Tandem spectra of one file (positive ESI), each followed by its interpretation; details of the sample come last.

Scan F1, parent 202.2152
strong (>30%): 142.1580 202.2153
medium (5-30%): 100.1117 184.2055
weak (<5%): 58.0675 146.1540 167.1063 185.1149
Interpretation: Ion C12H28NO+, likely [M+H]+ of C12H27NO; structure open. (p = 0.96). Retention 0.5 min.
Chance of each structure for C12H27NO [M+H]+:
  4-(dibutylamino)butan-2-ol, CCCCN(CCCC)CCC(C)O (in silico), p=0.16
  none of these, p=0.84

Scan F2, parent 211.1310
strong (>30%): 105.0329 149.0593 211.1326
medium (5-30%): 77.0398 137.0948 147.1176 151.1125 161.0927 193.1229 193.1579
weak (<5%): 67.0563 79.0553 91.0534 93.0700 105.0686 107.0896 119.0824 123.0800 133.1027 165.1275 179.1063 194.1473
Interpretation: Ion C12H19O3+, likely [M+H]+ of C12H18O3; structure open. (p = 0.95). Retention 0.5 min.

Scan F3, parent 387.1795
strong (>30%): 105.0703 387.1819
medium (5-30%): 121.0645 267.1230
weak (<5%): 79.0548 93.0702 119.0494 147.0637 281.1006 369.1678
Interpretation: Ion C22H27O6+, likely [M+H]+ of C22H26O6; structure open. (p = 0.90). Retention 0.5 min.
Chance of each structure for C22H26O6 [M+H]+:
  Cc1ccc(C2OC3COC(c4ccc(C)cc4)OC3C(C(O)CO)O2)cc1, p=0.51
  Cc1ccc(C2OCC(C3OC(c4ccc(C)cc4)OC3C(O)CO)O2)cc1, p=0.05
  Cc1ccc(C2OCC(C(O)C(O)C3COC(c4ccc(C)cc4)O3)O2)cc1, p=0.04
  none of these, p=0.40

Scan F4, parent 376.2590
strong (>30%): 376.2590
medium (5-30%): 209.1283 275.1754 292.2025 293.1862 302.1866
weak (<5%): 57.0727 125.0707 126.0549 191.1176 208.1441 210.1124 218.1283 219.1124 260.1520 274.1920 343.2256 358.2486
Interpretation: The ion is C21H34N3O3+. Class: Benzene and substituted derivatives. (p = 0.94). Retention 0.7 min.

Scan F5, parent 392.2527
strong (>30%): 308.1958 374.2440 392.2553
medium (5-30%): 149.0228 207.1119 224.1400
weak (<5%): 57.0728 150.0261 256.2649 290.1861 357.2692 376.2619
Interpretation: Ion C21H34N3O4+, likely [M+H]+ of C21H33N3O4; structure open. Class: Benzene and substituted derivatives. (p = 0.96). Retention 0.8 min.
Chance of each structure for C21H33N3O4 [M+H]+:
  CC(C)(C)C(=O)Nc1cc(NC(=O)C(C)(C)C)c(O)c(NC(=O)C(C)(C)C)c1 (in silico), p=0.12
  none of these, p=0.88

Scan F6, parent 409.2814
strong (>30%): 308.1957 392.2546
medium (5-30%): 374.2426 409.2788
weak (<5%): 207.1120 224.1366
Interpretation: Tentative composition C21H37N4O4+. (p = 0.89). Retention 0.9 min.

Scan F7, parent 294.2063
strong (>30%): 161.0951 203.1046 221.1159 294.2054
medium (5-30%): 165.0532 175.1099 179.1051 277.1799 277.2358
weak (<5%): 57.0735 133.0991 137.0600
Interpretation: The ion is C17H28NO3+. Class: Benzene and substituted derivatives. (p = 1.00). Retention 0.9 min.

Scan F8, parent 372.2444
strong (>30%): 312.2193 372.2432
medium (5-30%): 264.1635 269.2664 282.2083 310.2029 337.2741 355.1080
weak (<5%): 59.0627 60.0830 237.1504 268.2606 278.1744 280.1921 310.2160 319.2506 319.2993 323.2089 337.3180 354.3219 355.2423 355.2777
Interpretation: Not annotated. Retention 1.0 min.

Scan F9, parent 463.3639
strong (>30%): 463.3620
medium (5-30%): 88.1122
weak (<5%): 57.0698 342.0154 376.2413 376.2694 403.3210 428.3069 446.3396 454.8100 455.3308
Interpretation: Ion C26H47N4O3+; neutral C26H46N4O3, RDBE 6; structure open. Retention 1.4 min.

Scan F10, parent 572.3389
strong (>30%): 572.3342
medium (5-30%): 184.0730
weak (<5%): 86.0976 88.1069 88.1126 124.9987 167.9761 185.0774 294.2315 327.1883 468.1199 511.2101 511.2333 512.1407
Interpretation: Not annotated. Retention 1.4 min.

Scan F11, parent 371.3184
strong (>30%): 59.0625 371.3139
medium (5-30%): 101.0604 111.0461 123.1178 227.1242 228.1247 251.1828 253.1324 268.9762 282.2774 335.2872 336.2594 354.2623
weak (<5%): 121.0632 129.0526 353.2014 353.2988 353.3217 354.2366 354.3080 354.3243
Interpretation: Not annotated. Retention 1.4 min.

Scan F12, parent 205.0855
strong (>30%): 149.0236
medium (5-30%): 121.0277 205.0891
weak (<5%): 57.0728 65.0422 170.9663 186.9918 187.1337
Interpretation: The ion is C12H13O3+. Class: Benzene and substituted derivatives. (p = 1.00). Retention 1.4 min.

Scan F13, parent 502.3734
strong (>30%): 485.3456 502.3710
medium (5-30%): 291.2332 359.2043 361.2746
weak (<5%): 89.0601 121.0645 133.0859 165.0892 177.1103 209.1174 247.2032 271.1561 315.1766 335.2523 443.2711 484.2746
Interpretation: Ion C27H52NO7+, likely [M+NH4]+ of C27H48O7; structure open. Class: Benzene and substituted derivatives. (p = 0.90). Retention 1.5 min.
Chance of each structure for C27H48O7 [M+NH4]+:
  CCCCCCC(C)(C)c1ccc(OCCOCCOCCOCCOCCOCCO)cc1, p=0.13
  CCCCCCCCCc1ccc(OCCOCCOCCOCCOCCOCCO)cc1, p=0.12
  none of these, p=0.75

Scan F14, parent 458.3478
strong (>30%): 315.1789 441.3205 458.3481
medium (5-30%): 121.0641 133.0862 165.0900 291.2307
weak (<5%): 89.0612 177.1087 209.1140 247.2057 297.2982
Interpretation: Ion C25H48NO6+, likely [M+NH4]+ of C25H44O6; structure open. (p = 0.99). Retention 1.6 min.
Chance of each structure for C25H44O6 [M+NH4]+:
  CCCCCCC(C)(C)c1ccc(OCCOCCOCCOCCOCCO)cc1, p=0.50
  CCCCCCCCCc1ccc(OCCOCCOCCOCCOCCO)cc1, p=0.06
  CCC(C)CCC(CC)c1ccc(OCCOCCOCCOCCOCCO)cc1, p=0.04
  CCCCCC(C)(CC)c1ccc(OCCOCCOCCOCCOCCO)cc1, p=0.04
  none of these, p=0.36

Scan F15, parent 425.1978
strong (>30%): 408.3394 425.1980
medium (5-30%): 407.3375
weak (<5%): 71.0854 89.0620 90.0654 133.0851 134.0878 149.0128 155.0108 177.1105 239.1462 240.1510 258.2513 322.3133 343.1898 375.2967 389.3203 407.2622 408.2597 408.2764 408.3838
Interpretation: Unknown. Retention 1.8 min.

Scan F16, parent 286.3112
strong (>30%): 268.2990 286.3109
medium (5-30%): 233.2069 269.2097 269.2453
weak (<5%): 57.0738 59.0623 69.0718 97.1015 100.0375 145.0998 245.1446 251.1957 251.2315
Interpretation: Ion C18H40NO+, likely [M+H]+ of C18H39NO; structure open. (p = 0.94). Retention 1.9 min.

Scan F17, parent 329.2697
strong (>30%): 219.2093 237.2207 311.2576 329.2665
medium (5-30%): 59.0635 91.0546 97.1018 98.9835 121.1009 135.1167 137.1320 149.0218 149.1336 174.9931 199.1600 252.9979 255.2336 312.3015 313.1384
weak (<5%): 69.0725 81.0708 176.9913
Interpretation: Ion C19H37O4+, likely [M+H]+ of C19H36O4; structure open. Class: Glycerolipids. (p = 0.95). Retention 1.9 min.

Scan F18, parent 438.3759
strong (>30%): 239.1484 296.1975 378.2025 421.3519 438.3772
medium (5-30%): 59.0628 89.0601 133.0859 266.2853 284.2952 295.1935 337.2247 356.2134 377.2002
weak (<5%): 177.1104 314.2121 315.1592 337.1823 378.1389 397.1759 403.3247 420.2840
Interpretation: Ion C23H52NO6+, likely [M+NH4]+ of C23H48O6; structure open. (p = 0.97). Retention 2.2 min.
Chance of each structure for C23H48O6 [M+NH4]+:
  2-[2-[2-[2-(2-tridecoxyethoxy)ethoxy]ethoxy]ethoxy]ethanol, CCCCCCCCCCCCCOCCOCCOCCOCCOCCO, p=0.30
  none of these, p=0.70

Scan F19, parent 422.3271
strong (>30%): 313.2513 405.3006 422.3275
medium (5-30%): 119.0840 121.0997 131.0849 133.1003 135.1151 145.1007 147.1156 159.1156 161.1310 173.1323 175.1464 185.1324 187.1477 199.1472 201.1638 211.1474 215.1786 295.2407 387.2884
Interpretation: The ion is C25H44NO4+. (p = 1.00). Retention 2.3 min.

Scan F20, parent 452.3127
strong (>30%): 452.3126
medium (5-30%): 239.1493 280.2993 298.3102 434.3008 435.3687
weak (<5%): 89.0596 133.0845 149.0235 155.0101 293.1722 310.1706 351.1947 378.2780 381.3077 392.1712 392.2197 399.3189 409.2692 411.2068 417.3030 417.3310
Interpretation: Lipid LPE O-17:1 (C22H46NO6P, [M+H]+); chains and positions are not fixed. (p = 0.92). Retention 2.3 min.

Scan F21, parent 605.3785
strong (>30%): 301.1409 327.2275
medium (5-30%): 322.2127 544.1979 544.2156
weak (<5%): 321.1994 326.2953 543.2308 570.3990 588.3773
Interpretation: Unassigned. Retention 2.5 min.

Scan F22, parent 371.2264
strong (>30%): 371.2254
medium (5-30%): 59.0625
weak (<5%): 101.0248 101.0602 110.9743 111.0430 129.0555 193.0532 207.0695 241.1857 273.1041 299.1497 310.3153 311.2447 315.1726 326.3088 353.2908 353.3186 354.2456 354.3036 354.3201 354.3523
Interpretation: No confident match or formula. Retention 2.5 min.

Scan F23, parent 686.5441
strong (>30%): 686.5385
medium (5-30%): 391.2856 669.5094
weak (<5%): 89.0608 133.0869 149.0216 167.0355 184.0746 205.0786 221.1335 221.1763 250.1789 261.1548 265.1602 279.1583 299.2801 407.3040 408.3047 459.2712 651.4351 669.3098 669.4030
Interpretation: Unassigned. Retention 2.8 min.

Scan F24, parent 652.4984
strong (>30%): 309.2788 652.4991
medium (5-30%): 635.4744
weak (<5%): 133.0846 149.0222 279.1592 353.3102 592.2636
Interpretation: Ion C34H70NO10+, likely [M+NH4]+ of C34H66O10; structure open. (p = 0.98). Retention 2.9 min.
Chance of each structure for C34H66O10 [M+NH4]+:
  CCCCCCCCC=CCCCCCCCC(=O)OCCOCCOCCOCCOCCOCCOCCOCCO, p=0.46
  none of these, p=0.54

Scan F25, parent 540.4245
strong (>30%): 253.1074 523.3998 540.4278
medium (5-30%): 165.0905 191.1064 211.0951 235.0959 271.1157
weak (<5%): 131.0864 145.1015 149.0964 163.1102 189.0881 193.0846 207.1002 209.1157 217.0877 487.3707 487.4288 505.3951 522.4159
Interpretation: Tentative composition C31H58NO6+. (p = 0.69). Retention 3.5 min.

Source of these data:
Sample origin: Mus musculus
Sample metadata: material: macrophages; method: QTOF positive mode; genotype: RAGE knockout; treatment: adipocyte conditioned medium, BSA
Data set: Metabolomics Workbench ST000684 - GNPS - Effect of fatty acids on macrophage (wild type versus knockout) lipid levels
Keywords: Metabolomics Workbench, ST000684, MS analysis
